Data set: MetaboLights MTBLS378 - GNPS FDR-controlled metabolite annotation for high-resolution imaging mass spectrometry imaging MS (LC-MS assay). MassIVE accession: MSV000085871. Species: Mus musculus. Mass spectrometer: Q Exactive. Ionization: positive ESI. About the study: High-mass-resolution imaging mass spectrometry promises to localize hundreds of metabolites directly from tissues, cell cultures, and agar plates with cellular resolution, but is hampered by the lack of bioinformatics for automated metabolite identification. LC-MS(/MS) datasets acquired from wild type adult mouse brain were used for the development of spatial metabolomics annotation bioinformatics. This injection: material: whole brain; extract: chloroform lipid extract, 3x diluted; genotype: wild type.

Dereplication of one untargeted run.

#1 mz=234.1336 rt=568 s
strong (>30%): 217.107 [C10H17O5+ (NH3 lost)]
medium (5-30%): 173.081 [C8H13O4+ (C2H7NO lost)]
weak (<5%): 199.097 [C10H15O4+ (H2O + NH3 lost)]
Interpretation: Lactone G (AA-DEG), O=C1CCCCC(=O)OCCOCCO1 or a close isomer (C10H16O5, [M+NH4]+). Confidence 0.94.
Structure candidates for C10H16O5 [M+NH4]+, most likely first: Lactone G (AA-DEG), O=C1CCCCC(=O)OCCOCCO1, p=46%; not listed, p=54%

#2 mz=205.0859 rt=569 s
strong (>30%): 87.045 [C4H7O2+] 149.024 [C8H5O3+ (C4H8 lost)]
medium (5-30%): 57.071 [C4H9+] 77.936 85.928 89.060 144.159
Interpretation: The ion is C12H13O3+. Confidence 1.00.

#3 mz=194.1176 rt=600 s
strong (>30%): 194.118 [C11H16NO2+ (precursor)]
medium (5-30%): 135.044 [C8H7O2+ (C3H9N lost)]
weak (<5%): 51.983 58.066 [C3H8N+]
Interpretation: Likely formula C11H15NO2 ([M+H]+, ion C11H16NO2+). Confidence 0.92.
Structure candidates for C11H15NO2 [M+H]+, most likely first: 1,3-Benzodioxolylbutanamine, CCC(N)Cc1ccc2c(c1)OCO2, p=10%; CNC(C)Cc1cccc(C(=O)O)c1 (in silico), p=7%; 3-[[ethyl(methyl)amino]methyl]benzoic acid, CCN(C)Cc1cccc(C(=O)O)c1, p=6%; not listed, p=77%

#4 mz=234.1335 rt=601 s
strong (>30%): 217.107 [C10H17O5+ (NH3 lost)]
medium (5-30%): 173.082 [C8H13O4+ (C2H7NO lost)]
Interpretation: Lactone G (AA-DEG), O=C1CCCCC(=O)OCCOCCO1 or a close isomer (C10H16O5, [M+NH4]+). Confidence 0.94.
Structure candidates for C10H16O5 [M+NH4]+, most likely first: Lactone G (AA-DEG), O=C1CCCCC(=O)OCCOCCO1, p=46%; not listed, p=54%

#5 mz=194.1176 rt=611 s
strong (>30%): 194.118 [C11H16NO2+ (precursor)]
medium (5-30%): 71.073 135.044 [C8H7O2+ (C3H9N lost)]
weak (<5%): 58.066 [C3H8N+] 71.069
Interpretation: The ion is C11H16NO2+. Confidence 0.99.
Structure candidates, most likely first: trimethyl-(2-oxo-2-phenoxyethyl)azanium, C[N+](C)(C)CC(=O)Oc1ccccc1 as [M]+, p=13%; benzoyloxymethyl(trimethyl)azanium, C[N+](C)(C)COC(=O)c1ccccc1 as [M]+, p=4%; 1,3-Benzodioxolylbutanamine, CCC(N)Cc1ccc2c(c1)OCO2 as [M+H]+, p=3%; not listed, p=80%

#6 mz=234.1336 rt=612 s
strong (>30%): 217.107 [C10H17O5+ (NH3 lost)]
medium (5-30%): 173.081 [C8H13O4+ (C2H7NO lost)]
Interpretation: The ion is C10H20NO5+. Confidence 1.00.

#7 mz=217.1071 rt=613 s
strong (>30%): 155.070 [C8H11O3+ (C2H6O2 lost)] 173.081 [C8H13O4+ (C2H4O lost)] 217.107 [C10H17O5+ (precursor)]
medium (5-30%): 111.045 [C6H7O2+] 129.055 [C6H9O3+ (C4H8O2 lost)] 199.097 [C10H15O4+ (H2O lost)]
weak (<5%): 89.060 [C4H9O2+]
Interpretation: The ion is C10H17O5+. Confidence 0.93.

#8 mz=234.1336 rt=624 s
strong (>30%): 217.107 [C10H17O5+ (NH3 lost)]
medium (5-30%): 173.081 [C8H13O4+ (C2H7NO lost)]
weak (<5%): 155.071 [C8H11O3+ (C2H9NO2 lost)]
Interpretation: Lactone G (AA-DEG), O=C1CCCCC(=O)OCCOCCO1 or a close isomer (C10H16O5, [M+NH4]+). Confidence 0.94.
Structure candidates for C10H16O5 [M+NH4]+, most likely first: Lactone G (AA-DEG), O=C1CCCCC(=O)OCCOCCO1, p=46%; not listed, p=54%

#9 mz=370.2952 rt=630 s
strong (>30%): 227.128 [C12H19O4+]
medium (5-30%): 370.295 [C21H40NO4+ (precursor)]
Interpretation: The ion is C21H40NO4+. Confidence 1.00.

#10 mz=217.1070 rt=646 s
strong (>30%): 155.070 [C8H11O3+ (C2H6O2 lost)] 173.081 [C8H13O4+ (C2H4O lost)] 217.107 [C10H17O5+ (precursor)]
medium (5-30%): 89.060 [C4H9O2+] 111.044 [C6H7O2+] 129.055 [C6H9O3+ (C4H8O2 lost)] 199.097 [C10H15O4+ (H2O lost)]
weak (<5%): 101.060 [C5H9O2+]
Interpretation: The ion is C10H17O5+. Confidence 0.99.

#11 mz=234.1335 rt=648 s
strong (>30%): 217.107 [C10H17O5+ (NH3 lost)]
medium (5-30%): 173.081 [C8H13O4+ (C2H7NO lost)]
Interpretation: Lactone G (AA-DEG), O=C1CCCCC(=O)OCCOCCO1 or a close isomer (C10H16O5, [M+NH4]+). Confidence 0.94.
Structure candidates for C10H16O5 [M+NH4]+, most likely first: Lactone G (AA-DEG), O=C1CCCCC(=O)OCCOCCO1, p=46%; not listed, p=54%

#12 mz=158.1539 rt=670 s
strong (>30%): 158.154 [C9H20NO+ (precursor)]
medium (5-30%): 102.092 [C5H12NO+ (C4H8 lost)]
weak (<5%): 57.071 [C4H9+] 68.999 97.908 98.097 [C6H12N+ (C3H8O lost)]
Interpretation: Likely formula C9H19NO ([M+H]+, ion C9H20NO+). Confidence 0.93.
Structure candidates for C9H19NO [M+H]+, most likely first: N,N-dibutylformamide, CCCCN(C=O)CCCC, p=30%; N-tert-butyl-2,2-dimethylpropanamide, CC(C)(C)NC(=O)C(C)(C)C, p=7%; N-butyl-N-(2-methylpropyl)formamide, CCCCN(C=O)CC(C)C, p=3%; not listed, p=60%

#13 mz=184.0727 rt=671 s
strong (>30%): 184.074 [C5H15NO4P+ (precursor)]
medium (5-30%): 86.097 [C5H12N+ (H3PO4 lost)] 125.000 [C2H6O4P+ (C3H9N lost)] 139.123
weak (<5%): 60.082 [C3H10N+] 83.002 177.861
Interpretation: The ion is C5H15NO4P+. Class: Organic phosphoric acids and derivatives. Confidence 1.00.

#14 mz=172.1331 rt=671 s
strong (>30%): 109.102 [C8H13+ (CH5NO2 lost)] 155.107 [C9H15O2+ (NH3 lost)]
medium (5-30%): 67.055 [C5H7+] 113.072
weak (<5%): 95.086 [C7H11+ (C2H7NO2 lost)] 172.132 [C9H18NO2+ (precursor)]
Interpretation: The ion is C9H18NO2+. Class: Lactones. Confidence 1.00.

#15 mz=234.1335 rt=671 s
strong (>30%): 71.060 217.107 [C10H17O5+ (NH3 lost)]
medium (5-30%): 71.065 157.088 173.082 [C8H13O4+ (C2H7NO lost)]
weak (<5%): 111.044 [C6H7O2+] 122.041 164.043
Interpretation: The ion is C10H20NO5+. Confidence 1.00.
Structure candidates for C10H16O5 [M+NH4]+, most likely first: Lactone G (AA-DEG), O=C1CCCCC(=O)OCCOCCO1, p=7%; CC1OC2OC(C)C3OC(C)OC3C2O1, p=4%; 6-(2-ethenoxyethoxy)-6-oxohexanoic acid, C=COCCOC(=O)CCCCC(=O)O, p=4%; CC1OCC(C2CC3OC(C)OC3O2)O1, p=3%; not listed, p=82%

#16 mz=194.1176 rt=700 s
strong (>30%): 194.118 [C11H16NO2+ (precursor)]
medium (5-30%): 135.044 [C8H7O2+ (C3H9N lost)]
weak (<5%): 58.066 [C3H8N+] 101.060 [C5H9O2+ (C6H7N lost)]
Interpretation: Likely formula C11H15NO2 ([M+H]+, ion C11H16NO2+). Confidence 0.95.
Structure candidates for C11H15NO2 [M+H]+, most likely first: 1,3-Benzodioxolylbutanamine, CCC(N)Cc1ccc2c(c1)OCO2, p=8%; CNC(C)Cc1cccc(C(=O)O)c1 (in silico), p=7%; 3-[[ethyl(methyl)amino]methyl]benzoic acid, CCN(C)Cc1cccc(C(=O)O)c1, p=4%; not listed, p=81%

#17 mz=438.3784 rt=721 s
strong (>30%): 239.149 [C10H23O6+] 421.353 [C23H49O6+ (NH3 lost)] 438.378 [C23H52NO6+ (precursor)]
weak (<5%): 421.300 421.410
Interpretation: Likely formula C23H48O6 ([M+NH4]+, ion C23H52NO6+). Class: Organooxygen compounds. Confidence 0.94.
Structure candidates for C23H48O6 [M+NH4]+, most likely first: 2-[2-[2-[2-(2-tridecoxyethoxy)ethoxy]ethoxy]ethoxy]ethanol, CCCCCCCCCCCCCOCCOCCOCCOCCOCCO, p=16%; CCCCCCCCCCCC(C)OCCOCCOCCOCCOCCO (in silico), p=8%; CC(C)CC(C)CCCC(C)CCOCCOCCOCCOCCOCCO, p=3%; not listed, p=73%

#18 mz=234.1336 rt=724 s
strong (>30%): 217.107 [C10H17O5+ (NH3 lost)]
medium (5-30%): 173.081 [C8H13O4+ (C2H7NO lost)]
Interpretation: The ion is C10H20NO5+. Confidence 1.00.

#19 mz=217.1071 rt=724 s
strong (>30%): 155.070 [C8H11O3+ (C2H6O2 lost)] 173.081 [C8H13O4+ (C2H4O lost)] 217.107 [C10H17O5+ (precursor)]
medium (5-30%): 89.060 [C4H9O2+] 111.045 [C6H7O2+] 129.055 [C6H9O3+ (C4H8O2 lost)] 199.097 [C10H15O4+ (H2O lost)]
Interpretation: The ion is C10H17O5+. Confidence 0.93.

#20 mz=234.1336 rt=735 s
strong (>30%): 217.107 [C10H17O5+ (NH3 lost)]
medium (5-30%): 173.081 [C8H13O4+ (C2H7NO lost)]
Interpretation: Lactone G (AA-DEG), O=C1CCCCC(=O)OCCOCCO1 or a close isomer (C10H16O5, [M+NH4]+). Confidence 0.94.
Structure candidates for C10H16O5 [M+NH4]+, most likely first: Lactone G (AA-DEG), O=C1CCCCC(=O)OCCOCCO1, p=46%; not listed, p=54%
